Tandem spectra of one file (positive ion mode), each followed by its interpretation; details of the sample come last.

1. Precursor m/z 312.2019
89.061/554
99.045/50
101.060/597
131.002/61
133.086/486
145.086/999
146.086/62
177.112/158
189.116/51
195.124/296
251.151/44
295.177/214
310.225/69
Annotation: C13H30NO7+; most likely C13H26O7 as [M+NH4]+. No structure assigned. (p = 0.98). RT 3.0 min.
Peak formulas, by exact mass: 295.177 = C13H27O7+ (NH3 lost) | 251.151 = C11H23O6+ (C2H7NO lost) | 195.124 = C8H19O5+ | 145.086 = C7H13O3+ | 101.060 = C5H9O2+ | 99.045 = C5H7O2+ | 89.061 = C4H9O2+
Ranked candidates for C13H26O7 [M+NH4]+: CCOC(=O)CCOCCOCCOCCOCCO 41% | 1,4,7,10,13,16-hexaoxacyclooctadec-2-ylmethanol, OCC1COCCOCCOCCOCCOCCO1 5% | O=CCCOCCOCCOCCOCCOCCO (in silico) 3% | something else 51%

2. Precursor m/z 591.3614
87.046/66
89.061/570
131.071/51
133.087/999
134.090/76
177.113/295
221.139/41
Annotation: Putatively HO-PEG13-OH (C26H54O14, [M+H]+): OCCOCCOCCOCCOCCOCCOCCOCCOCCOCCOCCOCCOCCO. RT 3.9 min.
Peak formulas, by exact mass: 221.139 = C10H21O5+ from *CCOCCOCCOCCOCCO | 131.071 = C6H11O3+ | 89.061 = C4H9O2+ from *CCOCCO

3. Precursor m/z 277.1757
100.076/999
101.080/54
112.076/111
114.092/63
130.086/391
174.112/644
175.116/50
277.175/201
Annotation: C12H25N2O5+; most likely C12H24N2O5 as [M+H]+. No structure assigned. Likely class: Oxazinanes. (p = 0.92). RT 0.3 min.
Peak formulas, by exact mass: 277.175 = C12H25N2O5+ (precursor) | 174.112 = C8H16NO3+ | 130.086 = C6H12NO2+ | 114.092 = C6H12NO+ | 112.076 = C6H10NO+ | 100.076 = C5H10NO+
Ranked candidates for C12H24N2O5 [M+H]+: [O-][N+]1(CCOCC[N+]2([O-])CCOCC2)CCOCC1 (in silico) 15% | 4-[2-(2-morpholin-4-yloxyethoxy)ethoxy]morpholine, C(CON1CCOCC1)OCCON1CCOCC1 4% | something else 81%

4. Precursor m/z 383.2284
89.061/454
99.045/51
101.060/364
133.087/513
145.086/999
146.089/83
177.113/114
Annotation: C17H35O9+; most likely C17H34O9 as [M+H]+. No structure assigned. (p = 0.96). RT 3.5 min.
Peak formulas, by exact mass: 145.086 = C7H13O3+ | 101.060 = C5H9O2+ | 99.045 = C5H7O2+ | 89.061 = C4H9O2+
Ranked candidates for C17H34O9 [M+H]+: CCOC(=O)CCOCCOCCOCCOCCOCCOCCO 20% | something else 80%

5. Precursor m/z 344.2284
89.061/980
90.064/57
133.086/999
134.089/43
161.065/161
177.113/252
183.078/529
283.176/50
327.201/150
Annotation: heptaethylene glycol, OCCOCCOCCOCCOCCOCCOCCO; C14H30O8, [M+NH4]+. No standard was run. Likely class: Organooxygen compounds. (p = 0.93). RT 3.0 min.
Peak formulas, by exact mass: 327.201 = C14H31O8+ (NH3 lost) | 283.176 = C12H27O7+ from *OCCOCCOCCOCCOCCOCCO | 89.061 = C4H9O2+ from *CCOCCO
Ranked candidates for C14H30O8 [M+NH4]+: heptaethylene glycol, OCCOCCOCCOCCOCCOCCOCCO 93% | something else 7%

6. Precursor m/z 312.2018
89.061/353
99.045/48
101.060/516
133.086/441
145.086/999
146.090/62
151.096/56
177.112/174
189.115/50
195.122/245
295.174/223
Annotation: C13H30NO7+; most likely C13H26O7 as [M+NH4]+. No structure assigned. (p = 0.98). RT 2.9 min.
Peak formulas, by exact mass: 295.174 = C13H27O7+ (NH3 lost) | 195.122 = C8H19O5+ | 151.096 = C6H15O4+ | 145.086 = C7H13O3+ | 101.060 = C5H9O2+ | 99.045 = C5H7O2+ | 89.061 = C4H9O2+
Ranked candidates for C13H26O7 [M+NH4]+: CCOC(=O)CCOCCOCCOCCOCCO 41% | 1,4,7,10,13,16-hexaoxacyclooctadec-2-ylmethanol, OCC1COCCOCCOCCOCCOCCO1 5% | O=CCCOCCOCCOCCOCCOCCO (in silico) 3% | something else 51%

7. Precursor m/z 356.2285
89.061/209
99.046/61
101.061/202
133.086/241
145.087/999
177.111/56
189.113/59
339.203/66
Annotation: C15H34NO8+; most likely C15H30O8 as [M+NH4]+. No structure assigned. (p = 0.99). RT 3.4 min.
Peak formulas, by exact mass: 339.203 = C15H31O8+ (NH3 lost) | 189.113 = C9H17O4+ | 145.087 = C7H13O3+ | 101.061 = C5H9O2+ | 89.061 = C4H9O2+
Ranked candidates for C15H30O8 [M+NH4]+: CCOC(=O)CCOCCOCCOCCOCCOCCO 45% | OCCOCCOCCOCCOCCOCC1COCCO1 (in silico) 3% | 2-(1,4,7,10,13,16-hexaoxacyclooctadec-2-ylmethoxy)ethanol, OCCOCC1COCCOCCOCCOCCOCCO1 3% | something else 49%

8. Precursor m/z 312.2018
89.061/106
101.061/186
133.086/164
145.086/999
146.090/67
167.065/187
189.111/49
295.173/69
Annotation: C13H30NO7+; most likely C13H26O7 as [M+NH4]+. No structure assigned. (p = 0.95). RT 3.1 min.
Peak formulas, by exact mass: 145.086 = C7H13O3+ | 101.061 = C5H9O2+
Ranked candidates for C13H26O7 [M+NH4]+: CCOC(=O)CCOCCOCCOCCOCCO 41% | 1,4,7,10,13,16-hexaoxacyclooctadec-2-ylmethanol, OCC1COCCOCCOCCOCCOCCO1 5% | O=CCCOCCOCCOCCOCCOCCO (in silico) 3% | something else 51%

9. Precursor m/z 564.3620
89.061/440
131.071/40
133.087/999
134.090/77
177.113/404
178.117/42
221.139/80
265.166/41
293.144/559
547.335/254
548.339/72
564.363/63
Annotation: Putatively dodecaethylene glycol (C24H50O13, [M+NH4]+): OCCOCCOCCOCCOCCOCCOCCOCCOCCOCCOCCOCCO. RT 3.8 min.
Peak formulas, by exact mass: 564.363 = C24H54NO13+ (precursor) | 547.335 = C24H51O13+ (NH3 lost) | 265.166 = C12H25O6+ from *CCOCCOCCOCCOCCOCCO | 221.139 = C10H21O5+ from *CCOCCOCCOCCOCCO | 131.071 = C6H11O3+

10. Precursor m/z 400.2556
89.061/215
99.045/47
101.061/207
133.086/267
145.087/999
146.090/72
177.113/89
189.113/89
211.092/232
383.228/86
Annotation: C17H38NO9+; most likely C17H34O9 as [M+NH4]+. No structure assigned. (p = 0.98). RT 3.6 min.
Peak formulas, by exact mass: 383.228 = C17H35O9+ (NH3 lost) | 189.113 = C9H17O4+ | 145.087 = C7H13O3+ | 101.061 = C5H9O2+ | 99.045 = C5H7O2+ | 89.061 = C4H9O2+
Ranked candidates for C17H34O9 [M+NH4]+: CCOC(=O)CCOCCOCCOCCOCCOCCOCCO 24% | OCCOCCOCCOCCOCCOCCOCC1COCCO1 (in silico) 5% | something else 71%

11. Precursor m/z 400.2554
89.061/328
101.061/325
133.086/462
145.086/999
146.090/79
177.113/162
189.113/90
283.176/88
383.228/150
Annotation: C17H38NO9+; most likely C17H34O9 as [M+NH4]+. No structure assigned. (p = 0.99). RT 3.5 min.
Peak formulas, by exact mass: 383.228 = C17H35O9+ (NH3 lost) | 283.176 = C12H27O7+ | 189.113 = C9H17O4+ | 145.086 = C7H13O3+ | 101.061 = C5H9O2+ | 89.061 = C4H9O2+
Ranked candidates for C17H34O9 [M+NH4]+: CCOC(=O)CCOCCOCCOCCOCCOCCOCCO 24% | OCCOCCOCCOCCOCCOCCOCC1COCCO1 (in silico) 5% | something else 71%

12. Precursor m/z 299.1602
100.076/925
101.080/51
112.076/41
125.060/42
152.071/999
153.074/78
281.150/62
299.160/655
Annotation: Ion C14H23N2O5+; neutral C14H22N2O5, RDBE 5; structure open. RT 3.2 min.
Peak formulas, by exact mass: 299.160 = C14H23N2O5+ (precursor) | 281.150 = C14H21N2O4+ (H2O lost) | 152.071 = C8H10NO2+ | 125.060 = C7H9O2+ | 112.076 = C6H10NO+ | 100.076 = C5H10NO+

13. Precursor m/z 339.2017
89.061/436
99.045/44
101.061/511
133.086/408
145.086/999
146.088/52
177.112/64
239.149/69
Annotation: C15H31O8+; most likely C15H30O8 as [M+H]+. No structure assigned. (p = 0.99). RT 3.3 min.
Peak formulas, by exact mass: 239.149 = C10H23O6+ | 145.086 = C7H13O3+ | 101.061 = C5H9O2+ | 99.045 = C5H7O2+ | 89.061 = C4H9O2+
Ranked candidates for C15H30O8 [M+H]+: CCOC(=O)CCOCCOCCOCCOCCOCCO 46% | something else 54%

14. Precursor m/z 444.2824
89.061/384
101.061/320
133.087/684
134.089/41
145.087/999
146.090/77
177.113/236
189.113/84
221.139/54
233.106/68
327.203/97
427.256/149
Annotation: C19H42NO10+; most likely C19H38O10 as [M+NH4]+. No structure assigned. (p = 0.98). RT 3.7 min.
Peak formulas, by exact mass: 427.256 = C19H39O10+ (NH3 lost) | 327.203 = C14H31O8+ | 221.139 = C10H21O5+ | 189.113 = C9H17O4+ | 145.087 = C7H13O3+
Ranked candidates for C19H38O10 [M+NH4]+: CCOC(=O)CCOCCOCCOCCOCCOCCOCCOCCO 23% | OCCOCCOCCOCCOCCOCCOCCOCC1COCCO1 (in silico) 6% | something else 71%

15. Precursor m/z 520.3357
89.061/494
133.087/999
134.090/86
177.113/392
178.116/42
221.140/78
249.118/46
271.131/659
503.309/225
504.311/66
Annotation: undecaethylene glycol, OCCOCCOCCOCCOCCOCCOCCOCCOCCOCCOCCO; C22H46O12, [M+NH4]+. No standard was run. Likely class: Organooxygen compounds. (p = 0.91). RT 3.7 min.
Peak formulas, by exact mass: 503.309 = C22H47O12+ (NH3 lost) | 221.140 = C10H21O5+ from *CCOCCOCCOCCOCCO
Ranked candidates for C22H46O12 [M+NH4]+: undecaethylene glycol, OCCOCCOCCOCCOCCOCCOCCOCCOCCOCCOCCO 91% | something else 9%

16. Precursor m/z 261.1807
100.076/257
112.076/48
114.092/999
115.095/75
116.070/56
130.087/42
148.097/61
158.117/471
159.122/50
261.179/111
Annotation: C12H25N2O4+; most likely C12H24N2O4 as [M+H]+. No structure assigned. (p = 0.94). RT 0.3 min.
Peak formulas, by exact mass: 261.179 = C12H25N2O4+ (precursor) | 158.117 = C8H16NO2+ | 148.097 = C6H14NO3+ | 130.087 = C6H12NO2+ | 116.070 = C5H10NO2+ | 114.092 = C6H12NO+ | 112.076 = C6H10NO+ | 100.076 = C5H10NO+
Ranked candidates for C12H24N2O4 [M+H]+: [O-][N+]1(CCOCCN2CCOCC2)CCOCC1 (in silico) 12% | something else 88%

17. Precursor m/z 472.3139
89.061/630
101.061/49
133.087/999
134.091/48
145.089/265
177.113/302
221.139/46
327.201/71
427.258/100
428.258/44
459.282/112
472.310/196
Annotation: Composition C21H46NO10+; not identified further. (p = 0.92). RT 3.7 min.
Peak formulas, by exact mass: 472.310 = C21H46NO10+ (precursor) | 427.258 = C19H39O10+ (C2H7N lost) | 327.201 = C14H31O8+ | 221.139 = C10H21O5+ | 101.061 = C5H9O2+

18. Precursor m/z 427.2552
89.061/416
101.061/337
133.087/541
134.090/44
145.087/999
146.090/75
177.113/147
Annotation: C19H39O10+; most likely C19H38O10 as [M+H]+. No structure assigned. (p = 0.96). RT 3.7 min.
Peak formulas, by exact mass: 145.087 = C7H13O3+ | 101.061 = C5H9O2+
Ranked candidates for C19H38O10 [M+H]+: CCOC(=O)CCOCCOCCOCCOCCOCCOCCOCCO 49% | something else 51%

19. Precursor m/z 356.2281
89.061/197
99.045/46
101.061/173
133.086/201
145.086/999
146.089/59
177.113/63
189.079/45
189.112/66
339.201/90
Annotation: C15H34NO8+; most likely C15H30O8 as [M+NH4]+. No structure assigned. (p = 0.99). RT 3.4 min.
Peak formulas, by exact mass: 339.201 = C15H31O8+ (NH3 lost) | 189.112 = C9H17O4+ | 145.086 = C7H13O3+ | 101.061 = C5H9O2+ | 99.045 = C5H7O2+ | 89.061 = C4H9O2+
Ranked candidates for C15H30O8 [M+NH4]+: CCOC(=O)CCOCCOCCOCCOCCOCCO 45% | OCCOCCOCCOCCOCCOCC1COCCO1 (in silico) 3% | 2-(1,4,7,10,13,16-hexaoxacyclooctadec-2-ylmethoxy)ethanol, OCCOCC1COCCOCCOCCOCCOCCO1 3% | something else 49%

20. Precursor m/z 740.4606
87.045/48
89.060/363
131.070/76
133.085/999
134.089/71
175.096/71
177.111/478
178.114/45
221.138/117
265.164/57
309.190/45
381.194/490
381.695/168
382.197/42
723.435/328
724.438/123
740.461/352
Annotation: Composition C32H70NO17+; not identified further. Likely class: Organooxygen compounds. (p = 0.99). RT 4.1 min.
Peak formulas, by exact mass: 740.461 = C32H70NO17+ (precursor) | 723.435 = C32H67O17+ (NH3 lost) | 309.190 = C14H29O7+ | 265.164 = C12H25O6+ | 221.138 = C10H21O5+ | 175.096 = C8H15O4+ | 131.070 = C6H11O3+ | 89.060 = C4H9O2+ | 87.045 = C4H7O2+

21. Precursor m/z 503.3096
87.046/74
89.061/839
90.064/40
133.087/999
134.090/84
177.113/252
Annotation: [M+H]+ of undecaethylene glycol (C22H46O12); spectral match. OCCOCCOCCOCCOCCOCCOCCOCCOCCOCCOCCO Stereochemistry is not determined. May be an in-source fragment of scan 15. RT 3.7 min.

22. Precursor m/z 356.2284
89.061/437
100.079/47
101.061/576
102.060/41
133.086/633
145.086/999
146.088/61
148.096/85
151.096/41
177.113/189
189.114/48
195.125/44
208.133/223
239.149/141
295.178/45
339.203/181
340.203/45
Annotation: Composition C15H34NO8+; not identified further. (p = 0.99). RT 3.3 min.
Peak formulas, by exact mass: 339.203 = C15H31O8+ (NH3 lost) | 239.149 = C10H23O6+ | 208.133 = C12H18NO2+ | 145.086 = C7H13O3+ | 101.061 = C5H9O2+ | 89.061 = C4H9O2+

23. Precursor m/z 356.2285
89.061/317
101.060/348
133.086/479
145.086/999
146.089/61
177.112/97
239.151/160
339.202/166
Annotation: C15H34NO8+; most likely C15H30O8 as [M+NH4]+. No structure assigned. (p = 0.99). RT 3.3 min.
Peak formulas, by exact mass: 339.202 = C15H31O8+ (NH3 lost) | 239.151 = C10H23O6+ | 145.086 = C7H13O3+ | 101.060 = C5H9O2+ | 89.061 = C4H9O2+
Ranked candidates for C15H30O8 [M+NH4]+: CCOC(=O)CCOCCOCCOCCOCCOCCO 45% | OCCOCCOCCOCCOCCOCC1COCCO1 (in silico) 3% | 2-(1,4,7,10,13,16-hexaoxacyclooctadec-2-ylmethoxy)ethanol, OCCOCC1COCCOCCOCCOCCOCCO1 3% | something else 49%

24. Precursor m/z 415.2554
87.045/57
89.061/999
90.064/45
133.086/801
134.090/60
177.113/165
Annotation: C18H38O10, [M+H]+: Nonaethylene glycol or an isomer (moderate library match). OCCOCCOCCOCCOCCOCCOCCOCCOCCO. Belongs to Organic oxygen compounds > Organooxygen compounds. RT 3.5 min.
Peak formulas, by exact mass: 89.061 = C4H9O2+ | 87.045 = C4H7O2+

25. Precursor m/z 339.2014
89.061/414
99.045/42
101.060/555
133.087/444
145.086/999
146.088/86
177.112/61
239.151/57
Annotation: C15H31O8+; most likely C15H30O8 as [M+H]+. No structure assigned. (p = 0.99). RT 3.3 min.
Peak formulas, by exact mass: 239.151 = C10H23O6+ | 145.086 = C7H13O3+ | 101.060 = C5H9O2+ | 99.045 = C5H7O2+ | 89.061 = C4H9O2+
Ranked candidates for C15H30O8 [M+H]+: CCOC(=O)CCOCCOCCOCCOCCOCCO 46% | something else 54%

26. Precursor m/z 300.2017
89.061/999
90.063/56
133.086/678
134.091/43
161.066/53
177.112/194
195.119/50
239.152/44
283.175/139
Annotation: Hexaethylene glycol, OCCOCCOCCOCCOCCOCCO; C12H26O7, [M+NH4]+. No standard was run. Likely class: Organooxygen compounds. (p = 0.94). RT 1.8 min.
Peak formulas, by exact mass: 283.175 = C12H27O7+ (NH3 lost) | 89.061 = C4H9O2+ from *CCOCCO
Ranked candidates for C12H26O7 [M+NH4]+: Hexaethylene glycol, OCCOCCOCCOCCOCCOCCO 94% | something else 6%

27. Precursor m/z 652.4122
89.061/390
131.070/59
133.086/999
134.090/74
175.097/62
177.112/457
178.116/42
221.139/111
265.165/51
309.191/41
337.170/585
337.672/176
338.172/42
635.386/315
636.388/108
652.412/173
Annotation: Composition C28H62NO15+; not identified further. (p = 1.00). RT 4.0 min.
Peak formulas, by exact mass: 652.412 = C28H62NO15+ (precursor) | 635.386 = C28H59O15+ (NH3 lost) | 337.170 = C21H23NO3+• | 309.191 = C14H29O7+ | 265.165 = C12H25O6+ | 221.139 = C10H21O5+ | 175.097 = C8H15O4+ | 131.070 = C6H11O3+ | 89.061 = C4H9O2+

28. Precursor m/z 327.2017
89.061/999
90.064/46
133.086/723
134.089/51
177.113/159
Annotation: Composition C14H31O8+; not identified further. Likely class: Organooxygen compounds. (p = 1.00). RT 3.0 min.
Peak formulas, by exact mass: 89.061 = C4H9O2+

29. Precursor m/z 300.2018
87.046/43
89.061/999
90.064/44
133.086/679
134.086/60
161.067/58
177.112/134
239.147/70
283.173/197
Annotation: Hexaethylene glycol, OCCOCCOCCOCCOCCOCCO; C12H26O7, [M+NH4]+. No standard was run. Likely class: Organooxygen compounds. (p = 0.93). RT 1.8 min.
Peak formulas, by exact mass: 89.061 = C4H9O2+ from *CCOCCO
Ranked candidates for C12H26O7 [M+NH4]+: Hexaethylene glycol, OCCOCCOCCOCCOCCOCCO 93% | something else 7%

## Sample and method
Source given for the study: food metagenome
MS platform: maXis
Extract: ethanol-water
Method: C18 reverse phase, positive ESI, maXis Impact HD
Project: GFOP - Food - Plate1-26;28
Tags: Food, Global FoodOmics, GFOP, Beverage
MassIVE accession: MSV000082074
